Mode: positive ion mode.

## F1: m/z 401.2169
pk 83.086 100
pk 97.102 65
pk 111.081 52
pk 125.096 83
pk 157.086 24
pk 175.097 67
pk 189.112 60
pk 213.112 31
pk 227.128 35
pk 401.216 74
Best ion formula, uncertain: C20H33O8+. Estimated probability 0.70. RT = 226 s

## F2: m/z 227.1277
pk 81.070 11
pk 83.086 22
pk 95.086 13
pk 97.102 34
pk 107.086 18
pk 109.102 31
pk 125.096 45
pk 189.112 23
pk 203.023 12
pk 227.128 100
Composition C12H19O4+; not identified further. Possibly formed in the source. Estimated probability 0.99. RT = 241 s

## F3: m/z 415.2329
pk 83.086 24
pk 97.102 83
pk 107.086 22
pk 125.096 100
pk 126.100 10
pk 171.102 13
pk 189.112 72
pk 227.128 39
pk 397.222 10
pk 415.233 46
Composition C21H35O8+; not identified further. Estimated probability 0.94. RT = 238 s

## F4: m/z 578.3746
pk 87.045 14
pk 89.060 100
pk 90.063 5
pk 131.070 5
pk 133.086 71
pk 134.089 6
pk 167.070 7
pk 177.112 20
Ion C25H56NO13+, likely [M+NH4]+ of C25H52O13; structure open. Estimated probability 1.00. RT = 156 s.
Possible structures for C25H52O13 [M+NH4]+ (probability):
- COCCOCCOCCOCCOCCOCCOCCOCCOCCOCCOCCOCCO: 0.30
- CC(O)COCCOCCOCCOCCOCCOCCOCCOCCOCCOCCOCCO: 0.13
- OCCCOCCOCCOCCOCCOCCOCCOCCOCCOCCOCCOCCO (in silico): 0.04
- not listed: 0.53

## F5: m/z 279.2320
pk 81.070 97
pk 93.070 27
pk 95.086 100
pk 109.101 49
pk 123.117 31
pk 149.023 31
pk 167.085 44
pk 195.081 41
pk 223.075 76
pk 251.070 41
Composition C18H31O2+; not identified further. Estimated probability 1.00. RT = 312 s

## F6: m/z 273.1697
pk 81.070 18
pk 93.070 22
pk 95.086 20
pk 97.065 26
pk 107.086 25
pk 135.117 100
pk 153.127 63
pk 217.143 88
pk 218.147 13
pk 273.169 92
Ion C14H25O5+, likely [M+H]+ of C14H24O5; structure open. Estimated probability 0.86. RT = 205 s

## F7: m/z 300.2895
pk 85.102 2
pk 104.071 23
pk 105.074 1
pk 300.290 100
Composition C18H38NO2+; not identified further. Estimated probability 1.00. RT = 302 s.
Possible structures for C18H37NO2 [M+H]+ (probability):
- 2-[dimethyl(tetradecyl)azaniumyl]acetate, CCCCCCCCCCCCCC[N+](C)(C)CC(=O)[O-]: 0.30
- not listed: 0.70

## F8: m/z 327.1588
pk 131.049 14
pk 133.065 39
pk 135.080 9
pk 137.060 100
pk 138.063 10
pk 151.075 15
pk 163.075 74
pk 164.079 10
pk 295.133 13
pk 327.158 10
Composition C20H23O4+; not identified further. Estimated probability 1.00. RT = 157 s

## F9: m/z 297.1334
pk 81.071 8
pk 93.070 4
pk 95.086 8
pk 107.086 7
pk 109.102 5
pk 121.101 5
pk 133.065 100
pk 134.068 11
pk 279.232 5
Ion C15H21O6+, likely [M+H]+ of C15H20O6; structure open. Estimated probability 0.75. RT = 288 s

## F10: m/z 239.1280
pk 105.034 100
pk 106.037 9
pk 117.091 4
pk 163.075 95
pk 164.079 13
Ion C13H19O4+, likely [M+H]+ of C13H18O4; structure open. Estimated probability 0.97. RT = 228 s

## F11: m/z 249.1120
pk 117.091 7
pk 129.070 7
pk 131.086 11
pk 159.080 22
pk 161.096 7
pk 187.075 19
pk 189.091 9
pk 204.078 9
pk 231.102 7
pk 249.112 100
Composition C14H17O4+; not identified further. Estimated probability 1.00. RT = 151 s

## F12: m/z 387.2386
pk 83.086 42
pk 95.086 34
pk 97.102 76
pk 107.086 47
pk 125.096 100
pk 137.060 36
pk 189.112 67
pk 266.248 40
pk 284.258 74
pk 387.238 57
Composition C20H35O7+; not identified further. Estimated probability 0.97. RT = 235 s

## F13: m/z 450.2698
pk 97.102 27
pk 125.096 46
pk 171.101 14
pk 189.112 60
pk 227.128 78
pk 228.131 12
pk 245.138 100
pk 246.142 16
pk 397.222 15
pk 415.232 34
Best ion formula, uncertain: C21H40NO9+. RT = 239 s

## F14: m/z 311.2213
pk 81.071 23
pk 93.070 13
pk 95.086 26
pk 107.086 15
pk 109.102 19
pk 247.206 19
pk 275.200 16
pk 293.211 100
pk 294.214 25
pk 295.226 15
Composition C18H31O4+; not identified further. Estimated probability 1.00. RT = 311 s

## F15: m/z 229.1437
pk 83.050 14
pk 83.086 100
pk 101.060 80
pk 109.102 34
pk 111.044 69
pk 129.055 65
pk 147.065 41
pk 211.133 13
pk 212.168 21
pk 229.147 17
Composition C12H21O4+; not identified further. Estimated probability 1.00. RT = 237 s

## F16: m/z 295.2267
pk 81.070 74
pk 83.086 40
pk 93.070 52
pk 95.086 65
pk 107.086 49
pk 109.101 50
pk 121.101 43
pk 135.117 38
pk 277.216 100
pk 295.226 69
Composition C18H31O3+; not identified further. Estimated probability 1.00. RT = 296 s

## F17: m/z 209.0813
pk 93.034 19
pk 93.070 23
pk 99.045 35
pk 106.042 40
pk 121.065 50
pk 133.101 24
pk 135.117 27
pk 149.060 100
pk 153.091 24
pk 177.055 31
Composition C11H13O4+; not identified further. Estimated probability 1.00. RT = 212 s

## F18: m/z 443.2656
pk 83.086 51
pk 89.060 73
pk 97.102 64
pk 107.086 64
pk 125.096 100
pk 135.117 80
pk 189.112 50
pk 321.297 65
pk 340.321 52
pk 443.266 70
Composition C23H39O8+; not identified further. Possibly formed in the source. Estimated probability 0.93. RT = 274 s

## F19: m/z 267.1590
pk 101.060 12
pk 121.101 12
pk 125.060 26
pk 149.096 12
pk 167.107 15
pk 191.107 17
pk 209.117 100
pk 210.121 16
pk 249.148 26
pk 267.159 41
Composition C15H23O4+; not identified further. Estimated probability 1.00. RT = 165 s

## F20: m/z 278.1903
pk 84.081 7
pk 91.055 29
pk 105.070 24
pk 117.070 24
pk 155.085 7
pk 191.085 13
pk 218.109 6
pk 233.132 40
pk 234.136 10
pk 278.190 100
C20H23N, seen as [M+H]+. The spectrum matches Amitriptyline, CN(C)CCC=C1c2ccccc2CCc2ccccc21 (MSI level 2). RT = 229 s

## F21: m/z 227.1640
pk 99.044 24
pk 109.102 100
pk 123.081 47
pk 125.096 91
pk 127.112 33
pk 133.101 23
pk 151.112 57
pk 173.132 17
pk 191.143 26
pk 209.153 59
Composition C13H23O3+; not identified further. Estimated probability 1.00. RT = 157 s

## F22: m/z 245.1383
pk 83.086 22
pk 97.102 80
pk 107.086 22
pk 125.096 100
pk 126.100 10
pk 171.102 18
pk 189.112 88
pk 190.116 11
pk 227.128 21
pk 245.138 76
Composition C12H21O5+; not identified further. Estimated probability 0.99. RT = 154 s

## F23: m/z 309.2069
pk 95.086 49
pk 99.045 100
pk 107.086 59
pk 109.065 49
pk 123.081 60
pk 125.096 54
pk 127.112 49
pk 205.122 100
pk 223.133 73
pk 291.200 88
Composition C18H29O4+; not identified further. Estimated probability 0.99. RT = 222 s

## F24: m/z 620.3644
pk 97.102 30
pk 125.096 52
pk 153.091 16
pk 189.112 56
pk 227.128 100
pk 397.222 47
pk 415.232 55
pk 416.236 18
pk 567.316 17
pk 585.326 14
Best ion formula, uncertain: C30H54NO12+. RT = 295 s

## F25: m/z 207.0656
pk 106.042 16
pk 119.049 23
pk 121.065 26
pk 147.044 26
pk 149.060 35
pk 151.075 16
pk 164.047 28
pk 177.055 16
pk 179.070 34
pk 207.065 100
Composition C11H11O4+; not identified further. Estimated probability 1.00. RT = 232 s.
Possible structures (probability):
- 4-(hydroxymethyl)-5,7-dimethoxy-3H-2-benzofuran-1-one, COc1cc(OC)c2c(c1CO)COC2=O as [M+H-H2O]+: 0.07
- 5,7-dimethoxy-1-benzofuran-2-carbaldehyde, COc1cc(OC)c2oc(C=O)cc2c1 as [M+H]+: 0.04
- not listed: 0.89

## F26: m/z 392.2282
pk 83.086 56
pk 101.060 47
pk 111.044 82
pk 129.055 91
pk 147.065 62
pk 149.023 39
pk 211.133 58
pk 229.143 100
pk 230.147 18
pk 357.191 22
Ion C18H34NO8+, likely [M+NH4]+ of C18H30O8; structure open. Estimated probability 1.00. RT = 236 s.
Possible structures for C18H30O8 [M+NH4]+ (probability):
- 6-[6-(5-carboxypentanoyloxy)hexoxy]-6-oxohexanoic acid, O=C(O)CCCCC(=O)OCCCCCCOC(=O)CCCCC(=O)O: 0.16
- 6-[4-(5-carboxypentanoyloxy)hexoxy]-6-oxohexanoic acid, CCC(CCCOC(=O)CCCCC(=O)O)OC(=O)CCCCC(=O)O: 0.04
- CC(CCCOC(=O)CCCCC(=O)O)COC(=O)CCCCC(=O)O: 0.04
- 6-[5-(5-carboxypentanoyloxy)hexoxy]-6-oxohexanoic acid, CC(CCCCOC(=O)CCCCC(=O)O)OC(=O)CCCCC(=O)O: 0.04
- CC(CCOC(=O)CCCCC(=O)O)CCOC(=O)CCCCC(=O)O: 0.03
- not listed: 0.69

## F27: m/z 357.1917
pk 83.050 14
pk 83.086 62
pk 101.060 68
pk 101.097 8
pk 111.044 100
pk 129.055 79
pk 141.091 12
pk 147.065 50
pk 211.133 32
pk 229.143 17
Composition C18H29O7+; not identified further. Estimated probability 0.94. RT = 236 s

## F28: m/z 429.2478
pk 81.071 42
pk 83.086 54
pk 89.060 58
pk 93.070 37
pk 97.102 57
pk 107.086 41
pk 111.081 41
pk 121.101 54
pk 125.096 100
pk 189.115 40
Composition C22H37O8+; not identified further. Estimated probability 0.98. RT = 259 s

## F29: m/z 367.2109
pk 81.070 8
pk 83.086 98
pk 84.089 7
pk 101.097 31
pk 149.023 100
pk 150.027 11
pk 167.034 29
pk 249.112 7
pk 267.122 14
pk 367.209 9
Composition C20H31O6+; not identified further. Estimated probability 0.93. RT = 267 s

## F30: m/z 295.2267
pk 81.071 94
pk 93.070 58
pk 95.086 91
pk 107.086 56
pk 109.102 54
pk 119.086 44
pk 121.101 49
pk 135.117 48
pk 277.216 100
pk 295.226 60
Composition C18H31O3+; not identified further. Estimated probability 1.00. RT = 302 s

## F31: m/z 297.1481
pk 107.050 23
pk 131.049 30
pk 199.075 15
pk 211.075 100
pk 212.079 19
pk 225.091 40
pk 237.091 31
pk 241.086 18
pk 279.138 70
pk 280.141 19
Composition C19H21O3+; not identified further. Estimated probability 1.00. RT = 187 s

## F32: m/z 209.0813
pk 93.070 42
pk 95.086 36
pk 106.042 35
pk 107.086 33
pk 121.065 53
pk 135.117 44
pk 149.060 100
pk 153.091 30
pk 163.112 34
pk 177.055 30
Composition C11H13O4+; not identified further. Estimated probability 1.00. RT = 206 s

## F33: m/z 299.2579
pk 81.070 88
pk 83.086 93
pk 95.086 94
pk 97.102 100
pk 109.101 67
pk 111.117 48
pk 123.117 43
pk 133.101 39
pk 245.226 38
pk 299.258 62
Composition C18H35O3+; not identified further. Estimated probability 1.00. RT = 331 s

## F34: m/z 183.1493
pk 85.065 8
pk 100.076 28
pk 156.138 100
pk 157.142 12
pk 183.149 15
Ion C10H19N2O+, likely [M+H]+ of C10H18N2O; structure open. Estimated probability 0.99. RT = 175 s

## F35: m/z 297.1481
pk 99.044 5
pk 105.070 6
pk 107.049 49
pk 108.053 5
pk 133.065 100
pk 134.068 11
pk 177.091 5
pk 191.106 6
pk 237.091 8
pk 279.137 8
Composition C19H21O3+; not identified further. Estimated probability 1.00. RT = 175 s

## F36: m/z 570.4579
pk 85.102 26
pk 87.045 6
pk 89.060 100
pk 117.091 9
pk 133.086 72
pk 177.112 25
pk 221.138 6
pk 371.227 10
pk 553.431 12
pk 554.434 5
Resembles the [M+NH4]+ spectrum of Polidocanol (CCCCCCCCCCCCOCCOCCOCCOCCOCCOCCOCCOCCOCCO, m/z 600.4681); the precursor differs by -CH2O. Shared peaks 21, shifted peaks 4. Ion C29H64NO9+, neutral C29H60O9. The formula is firmer than the structure. RT = 332 s

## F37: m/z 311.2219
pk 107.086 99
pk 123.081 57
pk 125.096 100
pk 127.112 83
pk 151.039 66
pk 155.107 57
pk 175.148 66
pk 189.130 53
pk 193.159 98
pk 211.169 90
Composition C18H31O4+; not identified further. Estimated probability 1.00. RT = 199 s

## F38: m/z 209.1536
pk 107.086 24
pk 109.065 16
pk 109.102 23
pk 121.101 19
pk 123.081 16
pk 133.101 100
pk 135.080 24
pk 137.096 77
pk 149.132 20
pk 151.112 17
Composition C13H21O2+; not identified further. Estimated probability 1.00. RT = 158 s

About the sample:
Listed for the study as a whole: Homo sapiens, environmental samples
Mass spectrometer: Orbitrap (Q-Exactive)
Study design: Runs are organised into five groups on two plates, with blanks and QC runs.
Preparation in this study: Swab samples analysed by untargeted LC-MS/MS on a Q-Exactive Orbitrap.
Material: swab
